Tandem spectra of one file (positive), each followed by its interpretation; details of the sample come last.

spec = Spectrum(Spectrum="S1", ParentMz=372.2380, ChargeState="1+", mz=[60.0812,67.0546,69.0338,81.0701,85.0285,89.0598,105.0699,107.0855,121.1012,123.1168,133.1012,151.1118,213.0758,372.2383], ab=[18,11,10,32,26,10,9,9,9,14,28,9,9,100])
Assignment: Level 3: CAR 12:2;O2 | C19H33NO6 | [M+H]+. Only the carbons, unsaturation and extra oxygens of the chain are known. RT 3.1 min.
Annotated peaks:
- 60.0812 C3H10N+
- 67.0546 C5H7+
- 69.0338 C4H5O+
- 81.0701 C6H9+
- 85.0285 C4H5O2+
- 89.0598 C4H9O2+
- 105.0699 C8H9+
- 107.0855 C8H11+
- 121.1012 C9H13+
- 123.1168 C9H15+
- 133.1012 C10H13+
- 151.1118 C10H15O+
- 213.0758 C10H13O5+
- 372.2383 C19H34NO6+ (precursor)

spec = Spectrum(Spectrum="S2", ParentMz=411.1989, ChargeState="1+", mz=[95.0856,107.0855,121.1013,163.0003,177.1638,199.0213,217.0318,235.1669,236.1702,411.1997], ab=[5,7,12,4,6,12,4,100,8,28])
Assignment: C19H32NaO8+; most likely C19H32O8 as [M+Na]+. No structure assigned. (p = 0.97). RT 3.1 min.
Annotated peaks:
- 95.0856 C7H11+
- 107.0855 C8H11+
- 121.1013 C9H13+
- 163.0003 C6H4NaO4+
- 177.1638 C13H21+
- 199.0213 C6H8NaO6+
- 217.0318 C6H10NaO7+
- 235.1669 C13H24NaO2+
- 411.1997 C19H32NaO8+ (precursor)

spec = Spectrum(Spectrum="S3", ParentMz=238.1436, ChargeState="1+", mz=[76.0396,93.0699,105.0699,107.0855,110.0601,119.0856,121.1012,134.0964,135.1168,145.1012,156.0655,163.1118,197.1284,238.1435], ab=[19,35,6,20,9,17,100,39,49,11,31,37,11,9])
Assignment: Ion formula C13H20NO3+; adduct and structure open. Class: Carboxylic acids and derivatives. (p = 0.99). RT 3.2 min.
Annotated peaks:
- 76.0396 C2H6NO2+
- 93.0699 C7H9+
- 105.0699 C8H9+
- 107.0855 C8H11+
- 110.0601 C6H8NO+
- 119.0856 C9H11+
- 121.1012 C9H13+
- 134.0964 C9H12N+
- 135.1168 C10H15+
- 145.1012 C11H13+ loss of C2H7NO3
- 156.0655 C7H10NO3+ loss of C6H10
- 163.1118 C11H15O+ loss of C2H5NO2
- 238.1435 C13H20NO3+ (precursor)

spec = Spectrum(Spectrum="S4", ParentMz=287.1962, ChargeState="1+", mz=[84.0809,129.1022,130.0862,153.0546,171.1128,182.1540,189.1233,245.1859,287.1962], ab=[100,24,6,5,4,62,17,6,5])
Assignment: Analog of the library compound (CC(=O)NC(CCCCNC1CCCC1)C(=O)O); mass difference +30.0106, +CH2O. Formula C14H26N2O4, [M+H]+. The formula is firmer than the structure. RT 3.2 min.
Annotated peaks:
- 84.0809 C5H10N+
- 129.1022 C6H13N2O+
- 130.0862 C6H12NO2+
- 171.1128 C8H15N2O2+
- 182.1540 C11H20NO+
- 189.1233 C8H17N2O3+ loss of C6H10O
- 245.1859 C12H25N2O3+ loss of C2H2O
- 287.1962 C14H27N2O4+ (precursor)

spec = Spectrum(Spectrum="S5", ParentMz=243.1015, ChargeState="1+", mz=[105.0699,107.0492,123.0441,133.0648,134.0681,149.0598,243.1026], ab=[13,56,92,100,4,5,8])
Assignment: [M+H]+, C15H14O3, Oc1ccc(C2COc3cc(O)ccc3C2)cc1, Equol [level 2]. Belongs to Phenylpropanoids and polyketides > Isoflavonoids. RT 3.2 min.
Annotated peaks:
- 105.0699 C8H9+
- 107.0492 C7H7O+ hydroxybenzyl
- 123.0441 C7H7O2+
- 133.0648 C9H9O+
- 149.0598 C9H9O2+ (piece *C1COc2cc(O)ccc2C1)
- 243.1026 C15H15O3+ (precursor)

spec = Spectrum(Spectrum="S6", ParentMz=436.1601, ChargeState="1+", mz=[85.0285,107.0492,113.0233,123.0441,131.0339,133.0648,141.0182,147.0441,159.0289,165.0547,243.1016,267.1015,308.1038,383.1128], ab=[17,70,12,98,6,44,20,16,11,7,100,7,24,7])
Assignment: C21H26NO9+; most likely C21H22O9 as [M+NH4]+. No structure assigned. Class: Isoflavonoids. (p = 0.99). RT 3.3 min.
Annotated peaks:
- 85.0285 C4H5O2+
- 107.0492 C7H7O+
- 113.0233 C5H5O3+
- 123.0441 C7H7O2+
- 131.0339 C5H7O4+
- 133.0648 C9H9O+
- 141.0182 C6H5O4+
- 147.0441 C9H7O2+
- 159.0289 C6H7O5+
- 165.0547 C9H9O3+
- 243.1016 C15H15O3+
- 267.1015 C17H15O3+
- 308.1038 C19H16O4+•
- 383.1128 C21H19O7+ loss of 2 H2O + NH3
Candidates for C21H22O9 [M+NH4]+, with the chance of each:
- Equol 7-O-glucuronide, O=C(O)C1OC(Oc2ccc3c(c2)OCC(c2ccc(O)cc2)C3)C(O)C(O)C1O 0.27
- Equol 4'-O-glucuronide, O=C(O)C1OC(Oc2ccc(C3COc4cc(O)ccc4C3)cc2)C(O)C(O)C1O 0.09
- not listed 0.64

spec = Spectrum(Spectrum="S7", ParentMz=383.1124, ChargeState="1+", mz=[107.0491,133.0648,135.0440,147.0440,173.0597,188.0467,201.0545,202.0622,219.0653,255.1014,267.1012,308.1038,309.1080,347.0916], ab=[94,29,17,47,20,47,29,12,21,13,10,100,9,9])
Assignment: Tentative composition C21H19O7+. (p = 0.69). RT 3.3 min.
Annotated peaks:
- 107.0491 C7H7O+
- 133.0648 C9H9O+
- 135.0440 C8H7O2+
- 147.0440 C9H7O2+
- 173.0597 C11H9O2+
- 188.0467 C11H8O3+•
- 201.0545 C12H9O3+
- 202.0622 C12H10O3+•
- 219.0653 C12H11O4+
- 255.1014 C16H15O3+
- 267.1012 C17H15O3+
- 308.1038 C19H16O4+•
- 347.0916 C21H15O5+ loss of 2 H2O

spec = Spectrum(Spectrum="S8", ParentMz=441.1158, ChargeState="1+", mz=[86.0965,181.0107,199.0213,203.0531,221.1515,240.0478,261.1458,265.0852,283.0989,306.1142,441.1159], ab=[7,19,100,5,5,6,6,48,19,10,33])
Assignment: C21H22NaO9+; most likely C21H22O9 as [M+Na]+. No structure assigned. (p = 0.95). RT 3.3 min.
Annotated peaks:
- 181.0107 C6H6NaO5+
- 199.0213 C6H8NaO6+
- 203.0531 C6H12NaO6+
- 265.0852 C17H13O3+
- 441.1159 C21H22NaO9+ (precursor)
Candidates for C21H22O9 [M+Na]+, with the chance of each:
- Equol 4'-O-glucuronide, O=C(O)C1OC(Oc2ccc(C3COc4cc(O)ccc4C3)cc2)C(O)C(O)C1O 0.12
- Equol 7-O-glucuronide, O=C(O)C1OC(Oc2ccc3c(c2)OCC(c2ccc(O)cc2)C3)C(O)C(O)C1O 0.10
- not listed 0.78

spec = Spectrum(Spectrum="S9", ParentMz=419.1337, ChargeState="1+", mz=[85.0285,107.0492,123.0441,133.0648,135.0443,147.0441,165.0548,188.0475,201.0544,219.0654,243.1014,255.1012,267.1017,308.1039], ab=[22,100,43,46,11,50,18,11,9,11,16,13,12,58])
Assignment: C21H23O9+; most likely C21H22O9 as [M+H]+. No structure assigned. (p = 0.87). RT 3.3 min.
Annotated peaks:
- 85.0285 C4H5O2+
- 107.0492 C7H7O+
- 123.0441 C7H7O2+
- 133.0648 C9H9O+
- 135.0443 C8H7O2+
- 147.0441 C9H7O2+
- 165.0548 C9H9O3+
- 188.0475 C11H8O3+•
- 201.0544 C12H9O3+
- 219.0654 C12H11O4+
- 243.1014 C15H15O3+
- 255.1012 C16H15O3+
- 267.1017 C17H15O3+
- 308.1039 C19H16O4+•
Candidates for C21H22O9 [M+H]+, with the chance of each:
- Equol 7-O-glucuronide, O=C(O)C1OC(Oc2ccc3c(c2)OCC(c2ccc(O)cc2)C3)C(O)C(O)C1O 0.48
- Equol 4'-O-glucuronide, O=C(O)C1OC(Oc2ccc(C3COc4cc(O)ccc4C3)cc2)C(O)C(O)C1O 0.11
- not listed 0.41

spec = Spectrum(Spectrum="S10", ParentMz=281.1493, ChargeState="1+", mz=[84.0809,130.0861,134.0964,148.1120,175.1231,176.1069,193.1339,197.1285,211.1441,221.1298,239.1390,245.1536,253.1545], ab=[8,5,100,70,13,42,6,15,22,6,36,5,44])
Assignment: C14H21N2O4+; most likely C14H20N2O4 as [M+H]+. No structure assigned. Class: Carboxylic acids and derivatives. (p = 0.71). RT 3.3 min.
Annotated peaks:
- 84.0809 C5H10N+
- 130.0861 C6H12NO2+
- 134.0964 C9H12N+
- 148.1120 C10H14N+
- 175.1231 C11H15N2+
- 176.1069 C11H14NO+
- 193.1339 C11H17N2O+ loss of C3H4O3
- 197.1285 C10H17N2O2+ loss of C4H4O2
- 211.1441 C11H19N2O2+ loss of C3H2O2
- 239.1390 C12H19N2O3+ loss of C2H2O
- 253.1545 C13H21N2O3+ loss of CO
Candidates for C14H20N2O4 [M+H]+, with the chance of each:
- CC(=O)NC(CCCCn1c(C)ccc1C=O)C(=O)O (in silico) 0.14
- CC(=O)NC1C=CC(CCC(NC(C)=O)C(=O)O)C=C1 0.09
- CC(=O)NC(CCCCn1cccc1C(C)=O)C(=O)O (in silico) 0.04
- not listed 0.73

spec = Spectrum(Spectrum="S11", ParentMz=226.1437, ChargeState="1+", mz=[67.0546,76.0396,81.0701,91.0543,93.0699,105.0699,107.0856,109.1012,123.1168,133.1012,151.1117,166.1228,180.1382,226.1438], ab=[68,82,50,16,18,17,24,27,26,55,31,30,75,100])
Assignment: Level 3: related to the [M+H-H2O]+ ion of 3-hydroxydecanoyl glycine, CCCCCCCC(O)CC(=O)NCC(=O)O, with -H2 (-2.0157 Da). Ion formula C12H20NO3+. Treat the relationship as a lead only. RT 3.4 min.
Annotated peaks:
- 67.0546 C5H7+
- 76.0396 C2H6NO2+
- 81.0701 C6H9+
- 91.0543 C7H7+
- 93.0699 C7H9+
- 105.0699 C8H9+
- 107.0856 C8H11+
- 109.1012 C8H13+
- 123.1168 C9H15+
- 133.1012 C10H13+ loss of C2H7NO3
- 151.1117 C10H15O+ loss of C2H5NO2
- 180.1382 C11H18NO+ loss of CH2O2
- 226.1438 C12H20NO3+ (precursor)

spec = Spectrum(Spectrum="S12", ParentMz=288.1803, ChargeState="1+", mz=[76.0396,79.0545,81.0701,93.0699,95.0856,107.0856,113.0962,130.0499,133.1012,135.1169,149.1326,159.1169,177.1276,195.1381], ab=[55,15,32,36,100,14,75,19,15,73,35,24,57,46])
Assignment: C14H26NO5+; most likely C14H25NO5 as [M+H]+. No structure assigned. Class: Carboxylic acids and derivatives. (p = 0.82). RT 3.4 min.
Annotated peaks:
- 76.0396 C2H6NO2+
- 79.0545 C6H7+
- 81.0701 C6H9+
- 93.0699 C7H9+
- 95.0856 C7H11+
- 107.0856 C8H11+
- 113.0962 C7H13O+
- 130.0499 C5H8NO3+
- 133.1012 C10H13+
- 135.1169 C10H15+
- 149.1326 C11H17+
- 159.1169 C12H15+
- 177.1276 C12H17O+
- 195.1381 C12H19O2+ loss of C2H7NO3

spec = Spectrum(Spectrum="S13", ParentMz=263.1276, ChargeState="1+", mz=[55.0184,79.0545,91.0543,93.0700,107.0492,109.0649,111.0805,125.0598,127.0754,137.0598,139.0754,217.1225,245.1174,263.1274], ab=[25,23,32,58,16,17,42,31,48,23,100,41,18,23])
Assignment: Ion formula C15H19O4+; adduct and structure open. (p = 1.00). RT 3.4 min.
Annotated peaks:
- 55.0184 C3H3O+
- 79.0545 C6H7+
- 91.0543 C7H7+
- 93.0700 C7H9+
- 107.0492 C7H7O+
- 109.0649 C7H9O+
- 111.0805 C7H11O+
- 125.0598 C7H9O2+
- 127.0754 C7H11O2+
- 137.0598 C8H9O2+
- 139.0754 C8H11O2+
- 217.1225 C14H17O2+ loss of CH2O2
- 245.1174 C15H17O3+ loss of H2O
- 263.1274 C15H19O4+ (precursor)

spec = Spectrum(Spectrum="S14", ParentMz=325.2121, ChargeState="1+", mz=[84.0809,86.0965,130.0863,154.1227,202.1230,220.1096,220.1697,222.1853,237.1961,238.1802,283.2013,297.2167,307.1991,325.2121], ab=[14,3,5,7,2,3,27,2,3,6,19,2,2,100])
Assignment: Formula only (level 4): C17H28N2O4, [M+H]+. RT 3.4 min.
Annotated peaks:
- 84.0809 C5H10N+
- 86.0965 C5H12N+
- 130.0863 C6H12NO2+
- 154.1227 C9H16NO+
- 220.1096 C13H16O3+•
- 220.1697 C14H22NO+
- 222.1853 C14H24NO+
- 237.1961 C14H25N2O+ loss of C3H4O3
- 238.1802 C14H24NO2+ loss of C3H5NO2
- 283.2013 C15H27N2O3+ loss of C2H2O
- 297.2167 C16H29N2O3+ loss of CO
- 325.2121 C17H29N2O4+ (precursor)

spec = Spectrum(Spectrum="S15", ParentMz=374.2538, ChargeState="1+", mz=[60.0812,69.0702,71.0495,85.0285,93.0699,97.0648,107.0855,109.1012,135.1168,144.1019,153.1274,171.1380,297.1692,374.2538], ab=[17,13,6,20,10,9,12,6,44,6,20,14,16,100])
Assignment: acylcarnitine; CAR 12:1;O2; C19H35NO6; [M+H]+. RT 3.4 min.
Annotated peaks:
- 60.0812 C3H10N+
- 69.0702 C5H9+
- 71.0495 C4H7O+
- 85.0285 C4H5O2+
- 93.0699 C7H9+
- 97.0648 C6H9O+
- 107.0855 C8H11+
- 109.1012 C8H13+
- 135.1168 C10H15+
- 144.1019 C7H14NO2+
- 153.1274 C10H17O+
- 171.1380 C10H19O2+
- 297.1692 C16H25O5+ loss of C3H11NO
- 374.2538 C19H36NO6+ (precursor)

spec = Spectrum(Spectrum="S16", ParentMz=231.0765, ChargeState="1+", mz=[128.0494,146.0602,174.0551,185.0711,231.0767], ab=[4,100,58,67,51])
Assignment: C12H11N2O3+; most likely C12H10N2O3 as [M+H]+. No structure assigned. Class: Carboxylic acids and derivatives. (p = 1.00). RT 3.5 min.
Annotated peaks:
- 128.0494 C9H6N+
- 146.0602 C9H8NO+ loss of C3H3NO2
- 174.0551 C10H8NO2+ loss of C2H3NO
- 185.0711 C11H9N2O+ loss of CH2O2
- 231.0767 C12H11N2O3+ (precursor)
Candidates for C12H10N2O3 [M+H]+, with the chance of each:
- 2-(quinoline-2-carbonylamino)acetic acid, O=C(O)CNC(=O)c1ccc2ccccc2n1 0.45
- 2-(isoquinoline-1-carbonylamino)acetic acid, O=C(O)CNC(=O)c1nccc2ccccc12 (in silico) 0.08
- not listed 0.47

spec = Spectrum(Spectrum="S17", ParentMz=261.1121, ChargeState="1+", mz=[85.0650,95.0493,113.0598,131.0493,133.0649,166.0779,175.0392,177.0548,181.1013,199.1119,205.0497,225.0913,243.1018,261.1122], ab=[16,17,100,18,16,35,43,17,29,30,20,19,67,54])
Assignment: Ion formula C15H17O4+; adduct and structure open. (p = 1.00). RT 3.5 min.
Annotated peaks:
- 85.0650 C5H9O+
- 95.0493 C6H7O+
- 113.0598 C6H9O2+
- 131.0493 C9H7O+
- 133.0649 C9H9O+
- 166.0779 C13H10+•
- 175.0392 C10H7O3+ loss of C5H10O
- 177.0548 C10H9O3+ loss of C5H8O
- 181.1013 C14H13+ loss of CH4O4
- 199.1119 C14H15O+ loss of CH2O3
- 205.0497 C11H9O4+ loss of C4H8
- 225.0913 C15H13O2+ loss of 2 H2O
- 243.1018 C15H15O3+ loss of H2O
- 261.1122 C15H17O4+ (precursor)

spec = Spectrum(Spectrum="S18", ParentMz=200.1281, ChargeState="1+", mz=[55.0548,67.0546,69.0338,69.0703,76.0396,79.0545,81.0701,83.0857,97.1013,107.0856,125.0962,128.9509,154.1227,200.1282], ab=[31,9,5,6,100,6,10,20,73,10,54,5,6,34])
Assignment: Ion formula C10H18NO3+; adduct and structure open. Class: Carboxylic acids and derivatives. (p = 1.00). RT 3.5 min.
Annotated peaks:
- 55.0548 C4H7+
- 67.0546 C5H7+
- 69.0338 C4H5O+
- 69.0703 C5H9+
- 76.0396 C2H6NO2+
- 79.0545 C6H7+
- 81.0701 C6H9+
- 83.0857 C6H11+
- 97.1013 C7H13+
- 107.0856 C8H11+ loss of C2H7NO3
- 125.0962 C8H13O+ loss of C2H5NO2
- 154.1227 C9H16NO+ loss of CH2O2
- 200.1282 C10H18NO3+ (precursor)

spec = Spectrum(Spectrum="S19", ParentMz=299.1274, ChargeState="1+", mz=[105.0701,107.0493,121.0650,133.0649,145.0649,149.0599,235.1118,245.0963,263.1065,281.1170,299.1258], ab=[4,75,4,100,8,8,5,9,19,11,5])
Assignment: [M+H]+ of Enterolactone (C18H18O4); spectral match. O=C1OCC(Cc2cccc(O)c2)C1Cc1cccc(O)c1. Compound class: Lignans, neolignans and related compounds > Furanoid lignans. RT 3.5 min.
Annotated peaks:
- 105.0701 C8H9+
- 107.0493 C7H7O+ (piece *Cc1cccc(O)c1)
- 121.0650 C8H9O+
- 133.0649 C9H9O+
- 145.0649 C10H9O+
- 149.0599 C9H9O2+
- 235.1118 C17H15O+ loss of CH2O2 + H2O
- 245.0963 C18H13O+ loss of 3 H2O
- 263.1065 C18H15O2+ loss of 2 H2O
- 281.1170 C18H17O3+ loss of H2O
- 299.1258 C18H19O4+ (precursor)

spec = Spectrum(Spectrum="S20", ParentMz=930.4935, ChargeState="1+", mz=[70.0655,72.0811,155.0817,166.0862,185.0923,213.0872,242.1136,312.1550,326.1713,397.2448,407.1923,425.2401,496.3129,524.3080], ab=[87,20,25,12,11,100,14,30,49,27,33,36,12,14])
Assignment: C44H68N9O13+; most likely C44H67N9O13 as [M+H]+. No structure assigned. (p = 0.93). RT 3.5 min.
Annotated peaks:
- 70.0655 C4H8N+
- 72.0811 C4H10N+
- 155.0817 C7H11N2O2+
- 166.0862 C9H12NO2+
- 185.0923 C8H13N2O3+
- 213.0872 C9H13N2O4+
- 242.1136 C10H16N3O4+
- 312.1550 C14H22N3O5+

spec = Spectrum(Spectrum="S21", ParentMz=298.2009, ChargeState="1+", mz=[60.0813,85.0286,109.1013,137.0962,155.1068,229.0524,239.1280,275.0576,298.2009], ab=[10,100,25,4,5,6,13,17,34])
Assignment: acylcarnitine; CAR 9:2; C16H27NO4; [M+H]+. Double-bond position and branching are not determined. RT 3.6 min.
Annotated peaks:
- 60.0813 C3H10N+
- 85.0286 C4H5O2+
- 109.1013 C8H13+
- 137.0962 C9H13O+
- 155.1068 C9H15O2+
- 239.1280 C13H19O4+ loss of C3H9N
- 298.2009 C16H28NO4+ (precursor)

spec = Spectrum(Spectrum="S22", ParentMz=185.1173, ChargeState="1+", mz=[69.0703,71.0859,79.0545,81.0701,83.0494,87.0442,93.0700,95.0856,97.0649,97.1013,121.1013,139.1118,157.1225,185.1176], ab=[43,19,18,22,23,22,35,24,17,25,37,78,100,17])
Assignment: Level 3: related to the [M+H]+ ion of Allyl hexanoate, C=CCOC(=O)CCCCC, with +CO (+27.9949 Da). That gives C10H16O3 ([M+H]+). The scaffold is a hypothesis. RT 3.6 min.
Annotated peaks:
- 69.0703 C5H9+
- 71.0859 C5H11+
- 79.0545 C6H7+
- 81.0701 C6H9+
- 83.0494 C5H7O+
- 87.0442 C4H7O2+ loss of C6H10O
- 93.0700 C7H9+ loss of C3H8O3
- 95.0856 C7H11+ loss of C3H6O3
- 97.0649 C6H9O+ loss of C4H8O2
- 97.1013 C7H13+ loss of C3H4O3
- 121.1013 C9H13+ loss of CH2O2 + H2O
- 139.1118 C9H15O+ loss of CH2O2
- 157.1225 C9H17O2+ loss of CO
- 185.1176 C10H17O3+ (precursor)

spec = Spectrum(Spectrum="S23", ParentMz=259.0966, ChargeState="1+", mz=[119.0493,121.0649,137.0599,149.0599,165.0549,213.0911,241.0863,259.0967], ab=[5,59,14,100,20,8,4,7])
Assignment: Ion formula C15H15O4+; adduct and structure open. Class: Stilbenes. (p = 1.00). RT 3.6 min.
Annotated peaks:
- 119.0493 C8H7O+
- 121.0649 C8H9O+
- 137.0599 C8H9O2+
- 149.0599 C9H9O2+
- 165.0549 C9H9O3+ loss of C6H6O
- 213.0911 C14H13O2+ loss of CH2O2
- 241.0863 C15H13O3+ loss of H2O
- 259.0967 C15H15O4+ (precursor)

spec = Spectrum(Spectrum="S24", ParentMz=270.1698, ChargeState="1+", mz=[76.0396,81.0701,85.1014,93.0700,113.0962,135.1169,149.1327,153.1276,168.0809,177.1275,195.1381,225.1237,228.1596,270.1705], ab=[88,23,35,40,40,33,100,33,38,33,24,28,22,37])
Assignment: Ion formula C14H24NO4+; adduct and structure open. Class: Carboxylic acids and derivatives. (p = 1.00). RT 3.6 min.
Annotated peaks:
- 76.0396 C2H6NO2+
- 81.0701 C6H9+
- 85.1014 C6H13+
- 93.0700 C7H9+
- 113.0962 C7H13O+
- 135.1169 C10H15+
- 149.1327 C11H17+
- 153.1276 C10H17O+
- 168.0809 C12H10N+
- 177.1275 C12H17O+ loss of C2H7NO3
- 195.1381 C12H19O2+ loss of C2H5NO2
- 228.1596 C12H22NO3+ loss of C2H2O
- 270.1705 C14H24NO4+ (precursor)

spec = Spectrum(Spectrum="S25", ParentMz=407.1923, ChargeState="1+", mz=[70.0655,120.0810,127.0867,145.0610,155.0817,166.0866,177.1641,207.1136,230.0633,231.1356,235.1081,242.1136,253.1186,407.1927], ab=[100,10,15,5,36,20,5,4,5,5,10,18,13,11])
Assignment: C19H27N4O6+; most likely C19H26N4O6 as [M+H]+. No structure assigned. Class: Polypeptides. (p = 0.97). RT 3.6 min.
Annotated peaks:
- 70.0655 C4H8N+
- 120.0810 C8H10N+
- 127.0867 C6H11N2O+
- 145.0610 C5H9N2O3+
- 155.0817 C7H11N2O2+
- 166.0866 C9H12NO2+
- 177.1641 C13H21+
- 207.1136 C11H15N2O2+
- 235.1081 C12H15N2O3+
- 242.1136 C10H16N3O4+
- 253.1186 C12H17N2O4+
- 407.1927 C19H27N4O6+ (precursor)
Candidates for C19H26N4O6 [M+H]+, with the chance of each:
- O=C(CNC(=O)C1CCCN1)NC(CO)C(=O)NC(Cc1ccccc1)C(=O)O (in silico) 0.19
- not listed 0.81

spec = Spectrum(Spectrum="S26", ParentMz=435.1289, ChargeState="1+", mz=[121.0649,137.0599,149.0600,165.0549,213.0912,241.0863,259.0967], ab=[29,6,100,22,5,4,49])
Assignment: Ion formula C21H23O10+; adduct and structure open. (p = 1.00). RT 3.6 min.
Annotated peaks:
- 121.0649 C8H9O+
- 137.0599 C8H9O2+
- 149.0600 C9H9O2+
- 165.0549 C9H9O3+
- 213.0912 C14H13O2+
- 241.0863 C15H13O3+
- 259.0967 C15H15O4+

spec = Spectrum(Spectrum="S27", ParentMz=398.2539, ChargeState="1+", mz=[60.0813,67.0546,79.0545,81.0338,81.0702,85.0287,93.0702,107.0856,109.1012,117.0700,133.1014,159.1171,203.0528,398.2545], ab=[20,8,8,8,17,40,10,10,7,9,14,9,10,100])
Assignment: Level 3: CAR 14:3;O2 | C21H35NO6 | [M+H]+. RT 3.7 min.
Annotated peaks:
- 60.0813 C3H10N+
- 67.0546 C5H7+
- 79.0545 C6H7+
- 81.0338 C5H5O+
- 81.0702 C6H9+
- 85.0287 C4H5O2+
- 93.0702 C7H9+
- 107.0856 C8H11+
- 109.1012 C8H13+
- 117.0700 C9H9+
- 133.1014 C10H13+
- 159.1171 C12H15+
- 398.2545 C21H36NO6+ (precursor)

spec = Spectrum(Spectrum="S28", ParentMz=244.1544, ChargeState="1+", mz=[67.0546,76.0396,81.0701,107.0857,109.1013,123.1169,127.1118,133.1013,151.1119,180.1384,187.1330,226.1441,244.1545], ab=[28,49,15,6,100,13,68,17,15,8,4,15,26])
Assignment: Ion formula C12H22NO4+; adduct and structure open. Class: Carboxylic acids and derivatives. (p = 1.00). RT 3.7 min.
Annotated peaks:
- 67.0546 C5H7+
- 76.0396 C2H6NO2+
- 81.0701 C6H9+
- 107.0857 C8H11+
- 109.1013 C8H13+
- 123.1169 C9H15+
- 127.1118 C8H15O+
- 133.1013 C10H13+
- 151.1119 C10H15O+ loss of C2H7NO3
- 180.1384 C11H18NO+ loss of CH2O2 + H2O
- 187.1330 C10H19O3+ loss of C2H3NO
- 226.1441 C12H20NO3+ loss of H2O
- 244.1545 C12H22NO4+ (precursor)

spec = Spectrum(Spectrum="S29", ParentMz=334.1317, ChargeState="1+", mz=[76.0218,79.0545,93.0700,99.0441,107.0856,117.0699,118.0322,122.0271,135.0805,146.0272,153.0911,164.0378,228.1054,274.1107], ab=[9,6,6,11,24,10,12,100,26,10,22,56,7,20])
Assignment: C14H24NO6S+; most likely C14H23NO6S as [M+H]+. No structure assigned. Class: Carboxylic acids and derivatives. (p = 0.96). RT 3.8 min.
Annotated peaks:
- 76.0218 C2H6NS+
- 79.0545 C6H7+
- 93.0700 C7H9+
- 99.0441 C5H7O2+
- 107.0856 C8H11+
- 117.0699 C9H9+
- 118.0322 C4H8NOS+
- 122.0271 C3H8NO2S+
- 135.0805 C9H11O+
- 146.0272 C5H8NO2S+
- 153.0911 C9H13O2+
- 164.0378 C5H10NO3S+
- 228.1054 C11H18NO2S+
- 274.1107 C12H20NO4S+ loss of C2H4O2
Candidates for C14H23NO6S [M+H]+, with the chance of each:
- CC(=O)NC(CSC1CC(=O)OC1CCCCCO)C(=O)O 0.08
- CCCCC(O)C1OC(=O)CC1SCC(NC(C)=O)C(=O)O (in silico) 0.03
- not listed 0.89

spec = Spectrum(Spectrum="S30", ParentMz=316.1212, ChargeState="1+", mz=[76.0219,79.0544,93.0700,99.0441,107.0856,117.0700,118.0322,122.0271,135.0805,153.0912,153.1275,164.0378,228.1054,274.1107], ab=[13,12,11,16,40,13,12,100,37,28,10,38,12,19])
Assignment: C14H22NO5S+; most likely C14H21NO5S as [M+H]+. No structure assigned. Class: Carboxylic acids and derivatives. (p = 0.84). RT 3.8 min.
Annotated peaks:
- 76.0219 C2H6NS+
- 79.0544 C6H7+
- 93.0700 C7H9+
- 99.0441 C5H7O2+
- 107.0856 C8H11+
- 117.0700 C9H9+
- 118.0322 C4H8NOS+
- 122.0271 C3H8NO2S+
- 135.0805 C9H11O+
- 153.0912 C9H13O2+
- 153.1275 C10H17O+
- 164.0378 C5H10NO3S+
- 228.1054 C11H18NO2S+ loss of C3H4O3
- 274.1107 C12H20NO4S+ loss of C2H2O

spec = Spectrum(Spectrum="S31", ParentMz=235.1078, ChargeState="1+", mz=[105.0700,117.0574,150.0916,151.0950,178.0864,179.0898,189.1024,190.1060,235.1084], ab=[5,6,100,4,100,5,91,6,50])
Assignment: C12H15N2O3+; most likely C12H14N2O3 as [M+H]+. No structure assigned. Class: Carboxylic acids and derivatives. (p = 0.97). RT 3.8 min.
Annotated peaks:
- 105.0700 C8H9+
- 150.0916 C9H12NO+ loss of C3H3NO2
- 178.0864 C10H12NO2+ loss of C2H3NO
- 189.1024 C11H13N2O+ loss of CH2O2
- 235.1084 C12H15N2O3+ (precursor)
Candidates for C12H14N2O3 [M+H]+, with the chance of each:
- C=CCCc1ccc(C(=O)NCC(=O)O)nc1 (in silico) 0.15
- not listed 0.85

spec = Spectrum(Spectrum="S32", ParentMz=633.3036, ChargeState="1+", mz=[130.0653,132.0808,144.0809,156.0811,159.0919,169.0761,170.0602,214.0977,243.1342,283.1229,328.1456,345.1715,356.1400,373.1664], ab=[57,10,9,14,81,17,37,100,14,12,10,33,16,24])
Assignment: C33H41N6O7+; most likely C33H40N6O7 as [M+H]+. No structure assigned. Class: Polypeptides. (p = 0.99). RT 3.9 min.
Annotated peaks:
- 130.0653 C9H8N+
- 132.0808 C9H10N+
- 144.0809 C10H10N+
- 156.0811 C11H10N+
- 159.0919 C10H11N2+
- 169.0761 C11H9N2+
- 170.0602 C11H8NO+
- 214.0977 C12H12N3O+
- 243.1342 C11H19N2O4+
- 283.1229 C20H15N2+
- 328.1456 C21H18N3O+
- 345.1715 C21H21N4O+
- 356.1400 C22H18N3O2+
Candidates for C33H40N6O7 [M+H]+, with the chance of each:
- CC(C)CC(NC(=O)C(CCC(=O)O)NC(=O)C(Cc1c[nH]c2ccccc12)NC(=O)C(N)Cc1c[nH]c2ccccc12)C(=O)O (in silico) 0.06
- CCC(C)C(NC(=O)C(CCC(=O)O)NC(=O)C(Cc1c[nH]c2ccccc12)NC(=O)C(N)Cc1c[nH]c2ccccc12)C(=O)O (in silico) 0.05
- not listed 0.89

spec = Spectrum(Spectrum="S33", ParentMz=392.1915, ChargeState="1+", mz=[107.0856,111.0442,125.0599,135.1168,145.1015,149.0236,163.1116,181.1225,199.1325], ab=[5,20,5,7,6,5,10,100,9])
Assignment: C17H30NO9+; most likely C17H26O9 as [M+NH4]+. No structure assigned. (p = 0.97). RT 3.9 min.
Annotated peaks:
- 107.0856 C8H11+
- 111.0442 C6H7O2+
- 125.0599 C7H9O2+
- 135.1168 C10H15+
- 145.1015 C11H13+
- 149.0236 C8H5O3+
- 163.1116 C11H15O+
- 181.1225 C11H17O2+
- 199.1325 C11H19O3+

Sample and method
Species: Mus musculus
Instrument: Q Exactive
This injection: method: C18 reverse phase, positive mode, Q Exactive; extract: methanol-water (4:1); material: serum; treatment: sleep deprivation; strain: C57BL/6N
Data set: ONR Primary - plasma
